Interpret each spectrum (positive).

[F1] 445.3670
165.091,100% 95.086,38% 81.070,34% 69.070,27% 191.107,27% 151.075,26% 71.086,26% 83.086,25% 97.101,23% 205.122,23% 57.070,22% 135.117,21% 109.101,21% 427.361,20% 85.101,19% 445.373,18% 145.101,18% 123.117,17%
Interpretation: The ion is C29H49O3+. Class: Prenol lipids. RT 8.1 min.
Annotated peaks: 57.070 C4H9+; 69.070 C5H9+; 71.086 C5H11+; 81.070 C6H9+; 83.086 C6H11+; 85.101 C6H13+; 95.086 C7H11+; 97.101 C7H13+; 109.101 C8H13+; 123.117 C9H15+; 135.117 C10H15+; 145.101 C11H13+; 151.075 C9H11O2+; 165.091 C10H13O2+; 191.107 C12H15O2+; 205.122 C13H17O2+; 445.373 precursor

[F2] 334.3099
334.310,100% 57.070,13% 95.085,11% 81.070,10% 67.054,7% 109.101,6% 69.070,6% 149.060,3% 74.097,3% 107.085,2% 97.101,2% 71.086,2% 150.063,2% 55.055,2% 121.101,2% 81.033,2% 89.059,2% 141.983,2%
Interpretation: The ion is C22H40NO+. Class: Fatty Acyls. RT 8.3 min.
Annotated peaks: 55.055 C4H7+; 57.070 C4H9+; 67.054 C5H7+; 69.070 C5H9+; 71.086 C5H11+; 74.097 C4H12N+; 81.033 C5H5O+; 81.070 C6H9+; 95.085 C7H11+; 97.101 C7H13+; 107.085 C8H11+; 109.101 C8H13+; 121.101 C9H13+; 334.310 precursor

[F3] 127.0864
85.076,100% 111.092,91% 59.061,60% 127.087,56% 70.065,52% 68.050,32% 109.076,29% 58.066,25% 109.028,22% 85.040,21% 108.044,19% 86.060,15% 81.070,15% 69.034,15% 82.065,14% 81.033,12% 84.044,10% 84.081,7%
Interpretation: The ion is C6H11N2O+. RT 8.4 min.
Annotated peaks: 58.066 C3H8N+ (C3H3NO lost); 59.061 C2H7N2+ (C4H4O lost); 68.050 C4H6N+ (C2H5NO lost); 69.034 C4H5O+ (C2H6N2 lost); 70.065 C4H8N+ (C2H3NO lost); 81.033 C5H5O+ (CH6N2 lost); 82.065 C5H8N+ (CH3NO lost); 84.044 C4H6NO+ (C2H5N lost); 84.081 C5H10N+ (HNCO lost); 85.040 C3H5N2O+ (C3H6 lost); 85.076 C4H9N2+ (C2H2O lost); 86.060 C4H8NO+ (C2H3N lost); 109.076 C6H9N2+ (H2O lost); 127.087 precursor

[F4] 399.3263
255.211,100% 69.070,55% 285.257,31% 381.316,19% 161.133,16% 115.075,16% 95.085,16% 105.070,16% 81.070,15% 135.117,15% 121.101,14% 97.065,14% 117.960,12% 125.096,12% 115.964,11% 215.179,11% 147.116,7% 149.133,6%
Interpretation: Likely formula C27H42O2 ([M+H]+, ion C27H43O2+). Class: Prenol lipids. RT 8.4 min.
Annotated peaks: 69.070 C5H9+; 81.070 C6H9+; 95.085 C7H11+; 97.065 C6H9O+; 105.070 C8H9+; 115.075 C6H11O2+; 121.101 C9H13+; 125.096 C8H13O+; 135.117 C10H15+; 147.116 C11H15+; 149.133 C11H17+; 161.133 C12H17+; 215.179 C16H23+; 255.211 C19H27+; 285.257 C21H33+; 381.316 C27H41O+ (H2O lost)
Candidates, with the chance of each: CC1CCC2(OC1)OC1C=C3C4CCC5CCCCC5(C)C4CCC3(C)C1C2C as [M+H]+: 0.30; Tigogenin, CC1CCC2(OC1)OC1CC3C4CCC5CC(O)CCC5(C)C4CCC3(C)C1C2C as [M+H-H2O]+: 0.20; CC1C2C(CC3C4CC=C5CCCCC5(C)C4CCC32C)OC12CCC(C)(C)O2 as [M+H]+: 0.03; none of these: 0.47

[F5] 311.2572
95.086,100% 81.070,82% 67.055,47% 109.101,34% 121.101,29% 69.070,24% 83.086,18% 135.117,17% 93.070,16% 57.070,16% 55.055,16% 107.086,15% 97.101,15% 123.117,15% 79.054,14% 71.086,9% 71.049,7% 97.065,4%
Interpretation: The ion is C19H35O3+. Class: Fatty Acyls. RT 7.9 min.
Annotated peaks: 55.055 C4H7+; 57.070 C4H9+; 67.055 C5H7+; 69.070 C5H9+; 71.049 C4H7O+; 71.086 C5H11+; 79.054 C6H7+; 81.070 C6H9+; 83.086 C6H11+; 93.070 C7H9+; 95.086 C7H11+; 97.065 C6H9O+; 97.101 C7H13+; 107.086 C8H11+; 109.101 C8H13+; 121.101 C9H13+; 123.117 C9H15+; 135.117 C10H15+

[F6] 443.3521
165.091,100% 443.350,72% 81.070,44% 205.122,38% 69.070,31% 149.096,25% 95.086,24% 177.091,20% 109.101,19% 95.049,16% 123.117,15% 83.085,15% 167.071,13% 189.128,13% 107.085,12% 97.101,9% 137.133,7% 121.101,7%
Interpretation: The ion is C29H47O3+. Class: Prenol lipids. RT 8.3 min.
Annotated peaks: 69.070 C5H9+; 81.070 C6H9+; 83.085 C6H11+; 95.049 C6H7O+; 95.086 C7H11+; 97.101 C7H13+; 107.085 C8H11+; 109.101 C8H13+; 121.101 C9H13+; 123.117 C9H15+; 137.133 C10H17+; 149.096 C10H13O+; 165.091 C10H13O2+; 167.071 C9H11O3+; 177.091 C11H13O2+; 189.128 C13H17O+; 205.122 C13H17O2+; 443.350 precursor

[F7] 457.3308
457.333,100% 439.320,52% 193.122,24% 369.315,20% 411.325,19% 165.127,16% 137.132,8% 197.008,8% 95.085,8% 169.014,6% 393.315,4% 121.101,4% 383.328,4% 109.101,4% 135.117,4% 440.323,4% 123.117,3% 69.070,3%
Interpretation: Tentative composition C29H45O4+. This ion alone may not settle the call. RT 7.8 min.
Annotated peaks: 69.070 C5H9+; 95.085 C7H11+; 109.101 C8H13+; 121.101 C9H13+; 123.117 C9H15+; 135.117 C10H15+; 137.132 C10H17+; 165.127 C11H17O+; 193.122 C12H17O2+; 369.315 C26H41O+ (C3H4O3 lost); 393.315 C28H41O+ (CH2O2 + H2O lost); 411.325 C28H43O2+ (CH2O2 lost); 439.320 C29H43O3+ (H2O lost); 457.333 precursor

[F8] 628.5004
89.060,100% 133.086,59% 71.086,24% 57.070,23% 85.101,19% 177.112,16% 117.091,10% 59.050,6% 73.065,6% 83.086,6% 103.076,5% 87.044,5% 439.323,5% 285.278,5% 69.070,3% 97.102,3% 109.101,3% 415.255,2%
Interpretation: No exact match. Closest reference: Polidocanol, CCCCCCCCCCCCOCCOCCOCCOCCOCCOCCOCCOCCOCCO ([M+NH4]+ 600.4681), shifted by +28.0313 (+C2H4). That gives C32H66O10 ([M+NH4]+). Probably C2H4 more (chain two carbons longer, or two methyls); the site is not known. Treat the relationship as a lead only. RT 7.6 min.
Annotated peaks: 57.070 C4H9+; 69.070 C5H9+; 71.086 C5H11+; 73.065 C4H9O+; 83.086 C6H11+; 85.101 C6H13+; 87.044 C4H7O2+; 89.060 C4H9O2+; 97.102 C7H13+; 117.091 C6H13O2+; 133.086 C6H13O3+; 177.112 C8H17O4+; 285.278 C18H37O2+; 415.255 C18H39O10+

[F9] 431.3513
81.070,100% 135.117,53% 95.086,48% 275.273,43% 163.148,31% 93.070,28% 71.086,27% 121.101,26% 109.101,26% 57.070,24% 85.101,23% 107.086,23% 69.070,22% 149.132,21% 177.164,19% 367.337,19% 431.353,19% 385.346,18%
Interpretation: The ion is C28H47O3+. RT 7.8 min.
Annotated peaks: 57.070 C4H9+; 69.070 C5H9+; 71.086 C5H11+; 81.070 C6H9+; 85.101 C6H13+; 93.070 C7H9+; 95.086 C7H11+; 107.086 C8H11+; 109.101 C8H13+; 121.101 C9H13+; 135.117 C10H15+; 149.132 C11H17+; 163.148 C12H19+; 177.164 C13H21+; 275.273 C20H35+; 367.337 C27H43+ (CH2O2 + H2O lost); 385.346 C27H45O+ (CH2O2 lost); 431.353 precursor

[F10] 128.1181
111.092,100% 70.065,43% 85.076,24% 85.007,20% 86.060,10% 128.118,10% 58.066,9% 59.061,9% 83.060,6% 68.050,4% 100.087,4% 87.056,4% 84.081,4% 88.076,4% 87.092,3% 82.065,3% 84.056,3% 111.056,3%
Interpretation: Likely formula C6H13N3 ([M+H]+, ion C6H14N3+). RT 7.7 min.
Annotated peaks: 58.066 C3H8N+ (C3H6N2 lost); 59.061 C2H7N2+ (C4H7N lost); 70.065 C4H8N+ (C2H6N2 lost); 83.060 C4H7N2+ (C2H7N lost); 85.076 C4H9N2+ (C2H5N lost); 111.092 C6H11N2+ (NH3 lost); 128.118 precursor
Candidates for C6H13N3 [M+H]+, with the chance of each: 2-(2-methyl-4,5-dihydroimidazol-1-yl)ethanamine, CC1=NCCN1CCN: 0.23; (2-methyl-1,4,5,6-tetrahydropyrimidin-6-yl)methanamine, CC1=NCCC(CN)N1: 0.06; 2,6-dimethyl-1,4,5,6-tetrahydropyrimidin-4-amine, CC1=NC(N)CC(C)N1: 0.04; none of these: 0.67

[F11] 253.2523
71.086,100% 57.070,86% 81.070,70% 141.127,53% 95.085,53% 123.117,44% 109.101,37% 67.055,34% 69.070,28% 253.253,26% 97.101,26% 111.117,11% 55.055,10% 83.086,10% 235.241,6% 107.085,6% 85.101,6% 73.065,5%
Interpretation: The ion is C17H33O+. Class: Fatty Acyls. RT 8.0 min.
Annotated peaks: 55.055 C4H7+; 57.070 C4H9+; 67.055 C5H7+; 69.070 C5H9+; 71.086 C5H11+; 73.065 C4H9O+; 81.070 C6H9+; 83.086 C6H11+; 85.101 C6H13+; 95.085 C7H11+; 97.101 C7H13+; 107.085 C8H11+; 109.101 C8H13+; 111.117 C8H15+; 123.117 C9H15+; 141.127 C9H17O+; 235.241 C17H31+ (H2O lost); 253.253 precursor

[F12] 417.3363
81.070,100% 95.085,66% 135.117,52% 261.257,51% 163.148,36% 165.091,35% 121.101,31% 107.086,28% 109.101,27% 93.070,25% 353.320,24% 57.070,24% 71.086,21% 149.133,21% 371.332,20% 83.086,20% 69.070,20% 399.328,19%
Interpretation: The ion is C27H45O3+. RT 7.6 min.
Annotated peaks: 57.070 C4H9+; 69.070 C5H9+; 71.086 C5H11+; 81.070 C6H9+; 83.086 C6H11+; 93.070 C7H9+; 95.085 C7H11+; 107.086 C8H11+; 109.101 C8H13+; 121.101 C9H13+; 135.117 C10H15+; 149.133 C11H17+; 163.148 C12H19+; 165.091 C10H13O2+; 261.257 C19H33+; 353.320 C26H41+ (CH2O2 + H2O lost); 371.332 C26H43O+ (CH2O2 lost); 399.328 C27H43O2+ (H2O lost)
Candidates for C27H44O3 [M+H]+, with the chance of each: Calcitriol, C=C1C(=CC=C2CCCC3(C)C2CCC3C(C)CCCC(C)(C)O)CC(O)CC1O: 0.06; CC(C)CCCC(C)C1CCC2C3COC(=O)C4CC(=O)CCC4(C)C3CCC12C: 0.05; C=C1CCC(O)C(O)C1=CC=C1CCCC2(C)C1CCC2C(C)CCCC(C)(C)O: 0.04; none of these: 0.85

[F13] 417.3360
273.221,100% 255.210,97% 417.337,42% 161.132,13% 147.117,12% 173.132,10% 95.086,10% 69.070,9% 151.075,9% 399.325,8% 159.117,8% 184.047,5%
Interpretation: C27H44O3, seen as [M+H]+. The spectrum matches Tigogenin, O1CC(C)CCC12OC1CC3C4CCC5CC(O)CCC5(C)C4CCC3(C)C1C2C (MSI level 2). RT 8.3 min.
Annotated peaks: 69.070 C5H9+; 95.086 C7H11+; 147.117 C11H15+; 159.117 C12H15+; 161.132 C12H17+; 173.132 C13H17+; 255.210 C19H27+; 273.221 C19H29O+; 417.337 precursor

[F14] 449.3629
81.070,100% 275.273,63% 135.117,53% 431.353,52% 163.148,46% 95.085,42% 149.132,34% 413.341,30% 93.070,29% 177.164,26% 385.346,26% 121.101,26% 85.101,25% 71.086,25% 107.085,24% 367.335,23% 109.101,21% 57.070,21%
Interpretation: The ion is C28H49O4+. RT 7.9 min.
Annotated peaks: 57.070 C4H9+; 71.086 C5H11+; 81.070 C6H9+; 85.101 C6H13+; 93.070 C7H9+; 95.085 C7H11+; 107.085 C8H11+; 109.101 C8H13+; 121.101 C9H13+; 135.117 C10H15+; 149.132 C11H17+; 163.148 C12H19+; 177.164 C13H21+; 275.273 C20H35+; 367.335 C27H43+ (CH6O4 lost); 385.346 C27H45O+ (CH2O2 + H2O lost); 413.341 C28H45O2+ (2 H2O lost); 431.353 C28H47O3+ (H2O lost)

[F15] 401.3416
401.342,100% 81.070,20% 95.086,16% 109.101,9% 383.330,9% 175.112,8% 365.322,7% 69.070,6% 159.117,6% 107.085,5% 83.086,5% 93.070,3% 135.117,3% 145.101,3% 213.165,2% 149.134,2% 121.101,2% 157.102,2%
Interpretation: The ion is C27H45O2+. Class: Steroids and steroid derivatives. RT 8.6 min.
Annotated peaks: 69.070 C5H9+; 81.070 C6H9+; 83.086 C6H11+; 93.070 C7H9+; 95.086 C7H11+; 107.085 C8H11+; 109.101 C8H13+; 121.101 C9H13+; 135.117 C10H15+; 145.101 C11H13+; 157.102 C12H13+; 159.117 C12H15+; 175.112 C12H15O+; 213.165 C16H21+; 365.322 C27H41+ (2 H2O lost); 383.330 C27H43O+ (H2O lost); 401.342 precursor

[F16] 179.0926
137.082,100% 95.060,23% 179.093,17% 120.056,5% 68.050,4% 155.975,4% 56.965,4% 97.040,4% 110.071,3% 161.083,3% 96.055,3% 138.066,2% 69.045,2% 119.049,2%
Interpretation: The ion is C8H11N4O+. RT 7.7 min.
Annotated peaks: 68.050 C4H6N+; 95.060 C5H7N2+ (C3H4N2O lost); 120.056 C6H6N3+ (C2H5NO lost); 137.082 C6H9N4+ (C2H2O lost); 179.093 precursor

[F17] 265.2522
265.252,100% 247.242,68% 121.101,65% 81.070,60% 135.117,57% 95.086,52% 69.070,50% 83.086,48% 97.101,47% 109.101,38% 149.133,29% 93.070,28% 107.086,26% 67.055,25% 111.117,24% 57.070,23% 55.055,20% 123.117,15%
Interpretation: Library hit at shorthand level: FA 18:1 | C18H34O2 | [M+H-H2O]+. The chain is known only by its carbons and double bonds. RT 7.8 min.
Annotated peaks: 55.055 C4H7+; 57.070 C4H9+; 67.055 C5H7+; 69.070 C5H9+; 81.070 C6H9+; 83.086 C6H11+; 93.070 C7H9+; 95.086 C7H11+; 97.101 C7H13+; 107.086 C8H11+; 109.101 C8H13+; 111.117 C8H15+; 121.101 C9H13+; 123.117 C9H15+; 135.117 C10H15+; 149.133 C11H17+; 247.242 C18H31+ (H2O lost); 265.252 precursor

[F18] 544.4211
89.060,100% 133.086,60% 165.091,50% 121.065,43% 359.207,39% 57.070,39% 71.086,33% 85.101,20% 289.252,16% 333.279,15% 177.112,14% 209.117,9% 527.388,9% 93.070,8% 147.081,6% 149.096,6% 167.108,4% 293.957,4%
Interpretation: Likely formula C30H54O7 ([M+NH4]+, ion C30H58NO7+). Class: Benzene and substituted derivatives. RT 7.6 min.
Annotated peaks: 57.070 C4H9+; 71.086 C5H11+; 85.101 C6H13+; 93.070 C7H9+; 121.065 C8H9O+; 147.081 C10H11O+; 149.096 C10H13O+; 165.091 C10H13O2+; 209.117 C12H17O3+; 289.252 C20H33O+; 359.207 C18H31O7+

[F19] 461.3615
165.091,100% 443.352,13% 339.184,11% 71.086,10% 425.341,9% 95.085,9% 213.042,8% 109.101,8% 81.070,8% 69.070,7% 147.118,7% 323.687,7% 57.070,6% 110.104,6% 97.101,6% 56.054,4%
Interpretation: The ion is C29H49O4+. Class: Prenol lipids. RT 8.3 min.
Annotated peaks: 57.070 C4H9+; 69.070 C5H9+; 71.086 C5H11+; 81.070 C6H9+; 95.085 C7H11+; 97.101 C7H13+; 109.101 C8H13+; 147.118 C11H15+; 165.091 C10H13O2+; 425.341 C29H45O2+ (2 H2O lost); 443.352 C29H47O3+ (H2O lost)

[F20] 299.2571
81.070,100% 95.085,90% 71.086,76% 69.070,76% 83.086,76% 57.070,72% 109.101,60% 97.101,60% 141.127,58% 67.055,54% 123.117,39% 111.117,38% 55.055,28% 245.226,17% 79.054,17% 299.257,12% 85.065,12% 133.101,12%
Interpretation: The ion is C18H35O3+. Class: Fatty Acyls. RT 8.0 min.
Annotated peaks: 55.055 C4H7+; 57.070 C4H9+; 67.055 C5H7+; 69.070 C5H9+; 71.086 C5H11+; 79.054 C6H7+; 81.070 C6H9+; 83.086 C6H11+; 85.065 C5H9O+; 95.085 C7H11+; 97.101 C7H13+; 109.101 C8H13+; 111.117 C8H15+; 123.117 C9H15+; 133.101 C10H13+; 141.127 C9H17O+; 245.226 C18H29+ (3 H2O lost); 299.257 precursor

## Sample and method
Sample origin: Homo sapiens
Acquired on: Q Exactive
Material: feces
Dose: 10 mg feces
Method: C18 RP-UHPLC Q Exactive positive
Data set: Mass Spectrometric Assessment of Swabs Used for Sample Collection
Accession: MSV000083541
